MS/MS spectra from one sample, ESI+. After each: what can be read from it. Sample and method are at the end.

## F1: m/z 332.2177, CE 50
91.0541	100 [C7H7+]
58.0650	40 [C3H8N+]
240.2684	23
86.0964	4
187.1441	1
Best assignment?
The ion is C15H30N3O5+. Another ion of the same compound would help confirm this. Estimated probability 0.92. Elutes at 1.5 min.

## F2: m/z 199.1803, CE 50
86.0963	100 [C5H12N+]
72.0807	41 [C4H10N+]
70.0650	31 [C4H8N+]
69.0698	13 [C5H9+]
125.0708	12
153.1022	11
163.0864	9
121.0758	9
135.0915	9
181.0968	8
Best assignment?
The ion is C11H23N2O+. Likely class: Carboxylic acids and derivatives. Possibly formed in the source. Estimated probability 1.00. Elutes at 1.0 min.

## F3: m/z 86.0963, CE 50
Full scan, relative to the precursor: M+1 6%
86.0963	100 [C5H12N+ (precursor)]
44.0494	64 [C2H6N+ loss of C3H6]
69.0698	23 [C5H9+ loss of NH3]
41.0385	18 [C3H5+ loss of C2H7N]
43.0542	16 [C3H7+ loss of C2H5N]
57.0573	5
42.0337	4 [C2H4N+ loss of C3H8]
69.0333	3
58.0651	2
68.0493	1
Which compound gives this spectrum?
The ion is C5H12N+. Possibly formed in the source. Estimated probability 1.00. Co-elutes with F2, which gives this ion as a fragment: possibly formed in the source. Elutes at 1.1 min.

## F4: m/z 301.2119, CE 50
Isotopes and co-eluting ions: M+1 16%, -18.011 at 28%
142.1226	100 [C8H16NO+]
156.1382	60 [C9H18NO+]
70.0651	21 [C4H8N+]
72.0808	14 [C4H10N+]
71.0728	12
124.1118	10 [C8H14N+]
74.0599	10 [C3H8NO+]
69.0698	9 [C5H9+]
86.0601	9 [C4H8NO+]
88.0758	6 [C4H10NO+]
Annotation?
Ion C15H29N2O4+, likely [M+H]+ of C15H28N2O4; structure open. Likely class: Carboxylic acids and derivatives. Estimated probability 0.98. Elutes at 1.5 min.

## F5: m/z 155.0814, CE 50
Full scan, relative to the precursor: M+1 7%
155.0811	100 [C7H11N2O2+ (precursor)]
70.0650	71 [C4H8N+ loss of C3H3NO2]
127.0866	27 [C6H11N2O+ loss of CO]
82.0651	20 [C5H8N+ loss of C2H3NO2]
99.0916	6 [C5H11N2+ loss of C2O2]
98.0602	6 [C5H8NO+ loss of C2H3NO]
86.0966	5
84.0804	4 [C5H10N+ loss of C2HNO2]
109.0845	4
55.0543	3 [C4H7+]
Annotation?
The ion is C7H11N2O2+. Likely class: Carboxylic acids and derivatives. Estimated probability 1.00. Elutes at 1.1 min.

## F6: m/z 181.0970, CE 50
181.0970	100 [C9H13N2O2+ (precursor)]
125.0708	58 [C6H9N2O+ loss of C3H4O]
70.0651	47 [C4H8N+]
153.1021	17 [C8H13N2O+ loss of CO]
84.0445	14 [C4H6NO+ loss of C5H7NO]
82.0649	5 [C5H8N+ loss of C4H5NO2]
56.0493	5 [C3H6N+]
135.0917	5 [C8H11N2+ loss of CH2O2]
68.0494	3 [C4H6N+]
153.1384	3
What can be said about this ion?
The ion is C9H13N2O2+. Estimated probability 0.99. Elutes at 1.0 min.

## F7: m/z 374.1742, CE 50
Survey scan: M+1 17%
86.0964	100 [C5H12N+]
84.0443	33 [C4H6NO+]
104.0527	18 [C4H10NS+]
197.1287	16 [C10H17N2O2+]
56.0494	15 [C3H6N+]
133.0318	12 [C5H9O2S+]
150.0584	12 [C5H12NO2S+]
215.1387	10 [C10H19N2O3+]
69.0699	8 [C5H9+]
102.0551	8 [C4H8NO2+]
Best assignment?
The ion is C16H28N3O5S+. Estimated probability 0.97. Elutes at 1.0 min.

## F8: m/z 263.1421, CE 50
70.0651	100 [C4H8N+]
120.0808	43 [C8H10N+]
86.0964	29 [C5H12N+]
56.0494	23 [C3H6N+]
116.0705	22 [C5H10NO2+]
61.0106	18 [C2H5S+]
104.0525	15 [C4H10NS+]
95.0605	7 [C5H7N2+]
69.0699	6 [C5H9+]
103.0542	4 [C8H7+]
Best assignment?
Ion C11H23N2O3S+, likely [M+H]+ of C11H22N2O3S; structure open. Likely class: Carboxylic acids and derivatives. Estimated probability 0.98. Elutes at 1.2 min.
Candidates for C11H22N2O3S [M+H]+, with the chance of each: methionylisoleucine, CCC(C)C(NC(=O)C(N)CCSC)C(=O)O (42%); none of these (58%)

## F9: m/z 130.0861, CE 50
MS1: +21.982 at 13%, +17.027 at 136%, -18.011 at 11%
84.0807	100 [C5H10N+ loss of CH2O2]
84.0443	43 [C4H6NO+ loss of C2H6O]
130.0862	24 [C6H12NO2+ (precursor)]
56.0495	7 [C3H6N+ loss of C3H6O2]
121.9894	3
What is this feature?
Ion C6H12NO2+, likely [M+H]+ of C6H11NO2; structure open. Likely class: Carboxylic acids and derivatives. Estimated probability 0.99. Elutes at 1.2 min.
Candidates for C6H11NO2 [M+H]+, with the chance of each: Pipecolic acid, O=C(O)C1CCCCN1 (35%); none of these (65%)

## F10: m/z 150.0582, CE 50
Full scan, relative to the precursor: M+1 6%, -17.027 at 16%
56.0494	100 [C3H6N+ loss of C2H6O2S]
61.0105	81 [C2H5S+ loss of C3H7NO2]
104.0526	38 [C4H10NS+ loss of CH2O2]
133.0314	26 [C5H9O2S+ loss of NH3]
87.0264	10 [C4H7S+ loss of CH5NO2]
102.0549	9 [C4H8NO2+ loss of CH4S]
74.0234	7 [C2H4NO2+ loss of C3H8S]
74.0599	6 [C3H8NO+ loss of C2H4OS]
57.0460	5
Which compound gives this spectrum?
[M+H]+ of Methionine (C5H11NO2S); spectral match. CSCCC(N)C(=O)O. Belongs to Carboxylic acids and derivatives. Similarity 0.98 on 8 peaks. Elutes at 1.0 min.

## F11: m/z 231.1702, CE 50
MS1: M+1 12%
72.0807	100 [C4H10N+]
86.0963	83 [C5H12N+]
55.0541	14 [C4H7+]
69.0698	4
70.0651	3 [C4H8N+]
132.1021	3 [C6H14NO2+ loss of C5H9NO]
118.0856	1
185.1655	1 [C10H21N2O+ loss of CH2O2]
What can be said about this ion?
C11H22N2O3, seen as [M+H]+. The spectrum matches ValylIsoleucine, CCC(C)C(NC(=O)C(N)C(C)C)C(=O)O (MSI level 2). A positional isomer or stereoisomer could give the same spectrum. Class: Carboxylic acids and derivatives. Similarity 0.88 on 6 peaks. Elutes at 1.1 min.

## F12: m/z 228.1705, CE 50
70.0651	100 [C4H8N+]
211.1441	59 [C11H19N2O2+ loss of NH3]
84.0808	44 [C5H10N+]
127.0866	40 [C6H11N2O+]
86.0966	31 [C5H12N+]
99.0919	30 [C5H11N2+]
72.0807	25 [C4H10N+]
82.0653	16 [C5H8N+]
183.1499	16 [C10H19N2O+ loss of CH3NO]
112.0758	16 [C6H10NO+]
Annotation?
The ion is C11H22N3O2+. Estimated probability 0.99. Elutes at 1.4 min.
Candidates for C11H21N3O2 [M+H]+, with the chance of each: CC(C)CC1NC(=O)C(CCCN)NC1=O (in silico) (7%); 3-(4-aminobutyl)-6-propan-2-ylpiperazine-2,5-dione, CC(C)C1NC(=O)C(CCCCN)NC1=O (in silico) (4%); none of these (89%)

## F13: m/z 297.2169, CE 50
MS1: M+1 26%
70.0650	100 [C4H8N+]
200.1645	76 [C11H22NO2+ loss of C5H7NO]
154.1590	40 [C10H20N+]
86.0962	14 [C5H12N+]
71.0854	13 [C5H11+]
88.0394	11 [C3H6NO2+]
69.0698	7 [C5H9+]
98.0964	5 [C6H12N+]
248.8428	3
What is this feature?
The ion is C16H29N2O3+. Likely class: Carboxylic acids and derivatives. Estimated probability 0.97. Elutes at 1.5 min.

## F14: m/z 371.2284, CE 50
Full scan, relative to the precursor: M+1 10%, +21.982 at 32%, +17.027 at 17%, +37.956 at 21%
70.0650	100 [C4H8N+]
127.0865	48 [C6H11N2O+]
155.0814	36 [C7H11N2O2+]
72.0807	17 [C4H10N+]
84.0810	10 [C5H10N+]
86.0964	5 [C5H12N+]
110.0715	5 [C5H8N3+]
98.0968	5 [C6H12N+]
84.0446	4 [C4H6NO+]
96.0807	4
Identity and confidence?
Ion C17H31N4O5+, likely [M+H]+ of C17H30N4O5; structure open. Likely class: Polypeptides. Estimated probability 0.98. Elutes at 1.0 min.
Candidates for C17H30N4O5 [M+H]+, with the chance of each: CC(C)C(NC(=O)C(NC(=O)C1CCCN1C(=O)CN)C(C)C)C(=O)O (in silico) (22%); none of these (78%)

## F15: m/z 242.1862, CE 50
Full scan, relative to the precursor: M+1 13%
225.1596	100 [C12H21N2O2+ loss of NH3]
84.0807	71 [C5H10N+]
86.0963	54 [C5H12N+]
141.1022	48 [C7H13N2O+]
113.1072	33 [C6H13N2+]
197.1647	33 [C11H21N2O+ loss of CH3NO]
85.0395	32 [C3H5N2O+]
112.0756	26 [C6H10NO+]
70.0650	25 [C4H8N+]
242.1854	23 [C12H24N3O2+ (precursor)]
Identity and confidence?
Ion C12H24N3O2+, likely [M+H]+ of C12H23N3O2; structure open. Estimated probability 0.73. Elutes at 1.0 min.
Candidates for C12H23N3O2 [M+H]+, with the chance of each: 3-(4-aminobutyl)-6-(2-methylpropyl)piperazine-2,5-dione, CC(C)CC1NC(=O)C(CCCCN)NC1=O (34%); 3-(4-aminobutyl)-6-[(2S)-butan-2-yl]piperazine-2,5-dione, CCC(C)C1NC(=O)C(CCCCN)NC1=O (in silico) (12%); none of these (54%)

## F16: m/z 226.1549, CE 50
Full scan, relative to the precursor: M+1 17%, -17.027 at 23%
209.1288	100 [C11H17N2O2+ loss of NH3]
70.0650	95 [C4H8N+]
125.0707	68 [C6H9N2O+]
84.0809	29 [C5H10N+]
226.1561	21 [C11H20N3O2+ (precursor)]
154.0741	18 [C7H10N2O2+•]
84.0445	16 [C4H6NO+]
209.0917	13
115.0869	10 [C5H11N2O+]
147.8546	9
What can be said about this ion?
Ion C11H20N3O2+, likely [M+H]+ of C11H19N3O2; structure open. Likely class: Carboxylic acids and derivatives. Estimated probability 0.81. Elutes at 1.4 min.
Candidates for C11H19N3O2 [M+H]+, with the chance of each: NCCCCC1NC(=O)C2CCCN2C1=O (30%); none of these (70%)

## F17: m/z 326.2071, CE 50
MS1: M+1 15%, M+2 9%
70.0650	100 [C4H8N+]
229.1545	11 [C11H21N2O3+ loss of C5H7NO]
183.1491	10 [C10H19N2O+]
86.0963	9 [C5H12N+]
116.0704	6 [C5H10NO2+]
98.0600	2
211.1444	2
326.2057	1 [C16H28N3O4+ (precursor)]
125.0710	1
72.0807	1
Which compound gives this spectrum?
The ion is C16H28N3O4+. Estimated probability 1.00. Elutes at 1.0 min.

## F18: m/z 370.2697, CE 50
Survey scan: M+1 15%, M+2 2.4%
112.1120	100 [C7H14N+]
98.0964	38 [C6H12N+]
69.0698	19 [C5H9+]
225.1959	16 [C13H25N2O+]
211.1801	9 [C12H23N2O+]
126.1278	6 [C8H16N+]
56.0494	6 [C3H6N+]
70.0651	6 [C4H8N+]
86.0966	5 [C5H12N+]
55.0541	3
What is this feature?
Ion C19H36N3O4+, likely [M+H]+ of C19H35N3O4; structure open. Estimated probability 0.89. Elutes at 1.4 min.

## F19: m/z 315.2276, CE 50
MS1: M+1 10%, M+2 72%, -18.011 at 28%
156.1381	100 [C9H18NO+]
70.0650	41 [C4H8N+]
170.1541	36 [C10H20NO+]
86.0964	30 [C5H12N+]
72.0806	18 [C4H10N+]
69.0699	13 [C5H9+]
84.0808	10 [C5H10N+]
100.0755	9 [C5H10NO+]
71.0730	8
88.0756	7 [C4H10NO+]
Identity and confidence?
Ion C16H31N2O4+, likely [M+H]+ of C16H30N2O4; structure open. Likely class: Carboxylic acids and derivatives. Estimated probability 0.96. Elutes at 1.4 min.

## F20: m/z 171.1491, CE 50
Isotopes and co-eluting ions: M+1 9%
72.0807	100 [C4H10N+ loss of C5H9NO]
55.0541	13 [C4H7+]
70.0650	8 [C4H8N+]
72.0446	5 [C3H6NO+ loss of C6H13N]
171.1499	3 [C9H19N2O+ (precursor)]
86.0962	3
69.0698	3
139.8779	3
Identity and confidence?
The ion is C9H19N2O+. Likely class: Carboxylic acids and derivatives. Estimated probability 1.00. Elutes at 1.2 min.

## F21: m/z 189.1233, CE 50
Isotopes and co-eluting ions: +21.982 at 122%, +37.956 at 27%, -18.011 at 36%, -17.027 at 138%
86.0966	100 [C5H12N+]
72.0807	68 [C4H10N+]
44.0494	46 [C2H6N+]
90.1222	25
125.8670	24
What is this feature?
Ion C8H17N2O3+, likely [M+H]+ of C8H16N2O3; structure open. Likely class: Carboxylic acids and derivatives. Estimated probability 0.91. Elutes at 1.3 min.

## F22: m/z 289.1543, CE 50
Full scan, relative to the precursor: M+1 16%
70.0650	100 [C4H8N+]
158.0599	72 [C10H8NO+]
192.1024	42 [C11H14NO2+ loss of C5H7NO]
243.1492	40 [C15H19N2O+ loss of CH2O2]
146.0965	40 [C10H12N+]
130.0651	37 [C9H8N+]
289.1539	34 [C16H21N2O3+ (precursor)]
132.0443	20 [C8H6NO+]
160.0757	15 [C10H10NO+]
144.1019	15 [C7H14NO2+]
What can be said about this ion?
Ion C16H21N2O3+, likely [M+H]+ of C16H20N2O3; structure open. Likely class: Carboxylic acids and derivatives. Estimated probability 0.93. Elutes at 1.0 min.

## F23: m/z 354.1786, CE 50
195.1491	100 [C11H19N2O+]
82.0650	62 [C5H8N+]
139.0864	13 [C7H11N2O+]
127.0868	11 [C6H11N2O+]
167.1542	11 [C10H19N2+]
177.1393	10 [C11H17N2+]
69.0698	8 [C5H9+]
110.0608	7 [C6H8NO+]
114.9936	6 [C6H4K+]
75.9077	6
What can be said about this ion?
Ion C15H29KN3O4+, likely [M+K]+ of C15H29N3O4; structure open. Another ion of the same compound would help confirm this. Estimated probability 0.92. Elutes at 1.4 min.

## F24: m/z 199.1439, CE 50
72.0807	100 [C4H10N+]
86.0963	97 [C5H12N+]
70.0650	46 [C4H8N+]
153.1022	15 [C8H13N2O+ loss of C2H6O]
163.0867	15
125.0706	14 [C6H9N2O+ loss of C4H10O]
69.0698	13 [C5H9+]
121.0761	13 [C7H9N2+ loss of C3H10O2]
135.0916	13 [C8H11N2+ loss of C2H8O2]
181.0970	10
Identity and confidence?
The ion is C10H19N2O2+. Estimated probability 1.00. Elutes at 1.0 min.
Candidates for C10H18N2O2 [M+H]+, with the chance of each: 3,6-Diisopropylpiperazine-2,5-dione, CC(C)C1NC(=O)C(C(C)C)NC1=O (22%); 3-propan-2-yl-6-propylpiperazine-2,5-dione, CCCC1NC(=O)C(C(C)C)NC1=O (14%); none of these (64%)

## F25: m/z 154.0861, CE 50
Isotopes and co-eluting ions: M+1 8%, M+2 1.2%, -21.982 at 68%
154.0861	100 [C8H12NO2+ (precursor)]
108.0807	55 [C7H10N+ loss of CH2O2]
136.0755	16 [C8H10NO+ loss of H2O]
84.0806	7 [C5H10N+ loss of C3H2O2]
126.0911	5 [C7H12NO+ loss of CO]
55.0541	5 [C4H7+ loss of C4H5NO2]
80.0494	4 [C5H6N+ loss of C3H6O2]
81.0696	4 [C6H9+ loss of C2H3NO2]
126.0547	2 [C6H8NO2+ loss of C2H4]
56.0495	2
Identity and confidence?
The ion is C8H12NO2+. Estimated probability 1.00. Elutes at 1.5 min.

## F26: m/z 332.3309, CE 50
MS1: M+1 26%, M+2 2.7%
91.0542	100 [C7H7+]
332.3311	42 [C23H42N+ (precursor)]
58.0651	39 [C3H8N+]
240.2686	24 [C16H34N+ loss of C7H8]
86.0965	3
173.1285	1
187.1441	1
What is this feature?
[M]+ of C23H42N: Benzyl-dimethyl-tetradecylammonium, CCCCCCCCCCCCCC[N+](C)(C)Cc1ccccc1, or an isomer much like it. Likely class: Benzene and substituted derivatives. Estimated probability 0.96. Elutes at 1.4 min.
Candidates for C23H42N [M]+, with the chance of each: Benzyl-dimethyl-tetradecylammonium, CCCCCCCCCCCCCC[N+](C)(C)Cc1ccccc1 (96%); none of these (4%)

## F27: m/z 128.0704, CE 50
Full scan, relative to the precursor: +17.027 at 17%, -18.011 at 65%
82.0650	100 [C5H8N+ loss of CH2O2]
128.0702	42 [C6H10NO2+ (precursor)]
100.0759	34 [C5H10NO+ loss of CO]
70.0651	29 [C4H8N+ loss of C2H2O2]
55.0542	18 [C4H7+ loss of C2H3NO2]
103.0348	8
89.9508	7
Best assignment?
The ion is C6H10NO2+. Estimated probability 0.99. Elutes at 1.3 min.

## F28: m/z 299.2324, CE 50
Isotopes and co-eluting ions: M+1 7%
140.1436	100 [C9H18N+]
154.1591	76 [C10H20N+]
200.1644	72 [C11H22NO2+ loss of C5H9NO]
70.0650	57 [C4H8N+]
84.0813	44 [C5H10N+]
291.7712	33
222.0989	32
72.0808	29 [C4H10N+]
174.1102	28
55.9017	28
Which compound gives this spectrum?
The ion is C16H31N2O3+. Likely class: Carboxylic acids and derivatives. Estimated probability 1.00. Elutes at 1.4 min.

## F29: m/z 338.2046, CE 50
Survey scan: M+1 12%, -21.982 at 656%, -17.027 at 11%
239.1368	100 [C10H20N2NaO3+ loss of C5H9NO]
338.2049	85 [C15H29N3NaO4+ (precursor)]
140.0681	32 [C5H11NNaO2+]
150.0527	11 [C6H9NNaO2+]
86.0966	9 [C5H12N+]
72.0807	7 [C4H10N+]
239.1673	6
70.0648	5 [C4H8N+]
Annotation?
Ion C15H29N3NaO4+, likely [M+Na]+ of C15H29N3O4; structure open. Estimated probability 0.97. Elutes at 1.1 min.
Candidates for C15H29N3O4 [M+Na]+, with the chance of each: CC(C)C(N)C(=O)NC(C(=O)NC(C(=O)O)C(C)C)C(C)C (35%); none of these (65%)

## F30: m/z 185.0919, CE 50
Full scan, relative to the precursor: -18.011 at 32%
86.0963	100 [C5H12N+ loss of C3HNO3]
72.0806	66 [C4H10N+]
70.0650	53 [C4H8N+]
44.0495	22 [C2H6N+]
86.0600	18 [C4H8NO+ loss of C4H5NO2]
185.0926	17 [C8H13N2O3+ (precursor)]
68.0495	15 [C4H6N+]
114.0552	15 [C5H8NO2+ loss of C3H5NO]
55.0543	12 [C4H7+]
121.0764	11 [C7H9N2+ loss of CH2O2 + H2O]
What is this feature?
The ion is C8H13N2O3+. Estimated probability 1.00. Elutes at 1.3 min.

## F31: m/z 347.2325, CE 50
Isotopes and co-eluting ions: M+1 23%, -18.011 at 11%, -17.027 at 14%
234.1496	100 [C14H20NO2+]
154.1588	92 [C10H20N+]
188.1436	82 [C13H18N+]
105.0702	63 [C8H9+]
120.0812	52 [C8H10N+]
132.0811	35 [C9H10N+]
86.0966	33 [C5H12N+]
69.0698	32 [C5H9+]
200.1641	24 [C11H22NO2+]
196.1349	18
Which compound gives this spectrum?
The ion is C20H31N2O3+. Likely class: Carboxylic acids and derivatives. Estimated probability 0.96. Elutes at 1.4 min.

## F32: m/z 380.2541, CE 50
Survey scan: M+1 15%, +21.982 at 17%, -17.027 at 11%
221.1648	100 [C13H21N2O+]
150.0912	89 [C9H12NO+]
136.0756	53 [C8H10NO+]
235.1808	41 [C14H23N2O+]
167.1180	35 [C9H15N2O+]
153.1026	24 [C8H13N2O+]
70.0652	17 [C4H8N+]
309.0838	11
227.7978	10
201.1868	10
Which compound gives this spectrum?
Best ion formula, uncertain: C20H34N3O4+. Estimated probability 0.68. Elutes at 1.5 min.

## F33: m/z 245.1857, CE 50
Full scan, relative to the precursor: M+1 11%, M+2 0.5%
86.0963	100 [C5H12N+]
181.0971	4
69.0697	3
132.1017	3
70.0650	2
125.0703	1
What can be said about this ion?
The ion is C12H25N2O3+. Likely class: Carboxylic acids and derivatives. Possibly formed in the source. Estimated probability 1.00. Elutes at 1.0 min.

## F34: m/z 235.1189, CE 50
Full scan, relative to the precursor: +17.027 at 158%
110.0712	100 [C5H8N3+]
235.1191	72 [C11H15N4O2+ (precursor)]
70.0650	36 [C4H8N+]
82.0527	13
162.1027	10 [C9H12N3+ loss of C2H3NO2]
68.9489	9
207.1194	7
157.1699	7
Identity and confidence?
Level 2: Cyclo(his-pro) | C11H14N4O2 | [M+H]+ | O=C1NC(Cc2cnc[nH]2)C(=O)N2CCCC12. (Organic acids and derivatives / Carboxylic acids and derivatives). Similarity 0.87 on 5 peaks. Elutes at 1.4 min.

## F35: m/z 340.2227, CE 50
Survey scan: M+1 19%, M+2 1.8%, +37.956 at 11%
181.1336	100 [C10H17N2O+]
82.0651	45 [C5H8N+]
153.1385	28 [C9H17N2+]
163.1229	9 [C10H15N2+]
139.0865	8 [C7H11N2O+]
124.1120	7 [C8H14N+]
54.0338	4 [C3H4N+]
209.1288	4
55.0541	3
110.0600	3
What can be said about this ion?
Best ion formula, uncertain: C17H30N3O4+. Likely class: Carboxylic acids and derivatives. Estimated probability 0.73. Elutes at 1.4 min.

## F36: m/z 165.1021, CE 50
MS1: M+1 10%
165.1024	100 [C9H13N2O+ (precursor)]
137.0710	12 [C7H9N2O+ loss of C2H4]
120.0809	12 [C8H10N+ loss of CH3NO]
95.0492	10 [C6H7O+ loss of C3H6N2]
147.0912	9 [C9H11N2+ loss of H2O]
137.1077	7 [C8H13N2+ loss of CO]
What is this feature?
Ion C9H13N2O+, likely [M+H]+ of C9H12N2O; structure open. Estimated probability 0.85. Elutes at 1.4 min.

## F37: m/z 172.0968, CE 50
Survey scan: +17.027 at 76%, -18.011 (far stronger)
56.0494	100 [C3H6N+]
142.0859	86 [C7H12NO2+ loss of CH2O]
172.0958	31 [C8H14NO3+ (precursor)]
126.1010	22
70.0652	18 [C4H8N+]
152.1535	15
114.0607	14
81.9074	13
Identity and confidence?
The ion is C8H14NO3+. Estimated probability 1.00. Elutes at 1.4 min.

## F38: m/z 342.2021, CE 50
70.0650	100 [C4H8N+]
183.1492	24 [C10H19N2O+]
86.0963	19 [C5H12N+]
211.1441	3
245.1862	2
72.0807	2
84.0443	2
69.0700	1
132.1017	1
Annotation?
Ion C16H28N3O5+, likely [M+H]+ of C16H27N3O5; structure open. Estimated probability 0.98. Elutes at 1.0 min.

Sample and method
Species: Escherichia coli
MS platform: Thermo Orbitrap Exploris 240
Sample: dose: 4x MIC; strain: clinical isolate; time: 4 h; material: culture supernatant
Title: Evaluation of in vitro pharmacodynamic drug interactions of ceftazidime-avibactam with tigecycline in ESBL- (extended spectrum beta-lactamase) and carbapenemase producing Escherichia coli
